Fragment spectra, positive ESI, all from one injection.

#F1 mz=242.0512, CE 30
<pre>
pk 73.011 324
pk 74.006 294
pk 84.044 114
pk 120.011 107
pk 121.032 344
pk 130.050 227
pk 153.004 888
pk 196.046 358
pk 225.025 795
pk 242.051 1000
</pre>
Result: Likely formula C7H15NO4S2 ([M+H]+, ion C7H16NO4S2+). Class: Carboxylic acids and derivatives. Estimated probability 0.97.
Peak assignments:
- 73.011 C3H5S+
- 74.006 C2H4NS+
- 84.044 C4H6NO+
- 120.011 C3H6NO2S+
- 121.032 C4H9O2S+
- 130.050 C5H8NO3+
- 153.004 C4H9O2S2+
- 196.046 C6H14NO2S2+
- 225.025 C7H13O4S2+
- 242.051 precursor
Ranked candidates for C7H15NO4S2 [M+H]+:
- 2-amino-3-(3-methylsulfonylpropylsulfanyl)propanoic acid, CS(=O)(=O)CCCSCC(N)C(=O)O (in silico) 0.13
- something else 0.87

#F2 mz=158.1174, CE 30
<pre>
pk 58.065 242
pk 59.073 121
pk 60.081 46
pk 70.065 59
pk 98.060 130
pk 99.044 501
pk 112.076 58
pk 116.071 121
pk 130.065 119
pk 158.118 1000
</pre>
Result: Ion formula C8H16NO2+; adduct and structure open. Estimated probability 0.99.
Peak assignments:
- 58.065 C3H8N+
- 60.081 C3H10N+
- 70.065 C4H8N+
- 98.060 C5H8NO+
- 99.044 C5H7O2+
- 112.076 C6H10NO+
- 116.071 C5H10NO2+
- 158.118 precursor

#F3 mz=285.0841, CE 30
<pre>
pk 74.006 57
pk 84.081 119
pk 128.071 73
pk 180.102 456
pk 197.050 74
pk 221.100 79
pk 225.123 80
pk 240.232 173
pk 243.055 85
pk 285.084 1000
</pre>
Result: Likely formula C13H14N2O4 ([M+Na]+, ion C13H14N2NaO4+). Class: Indoles and derivatives. Another ion of the same compound would help confirm this. Estimated probability 0.92.
Peak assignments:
- 84.081 C5H10N+
- 128.071 C6H10NO2+
- 180.102 C10H14NO2+
- 285.084 precursor
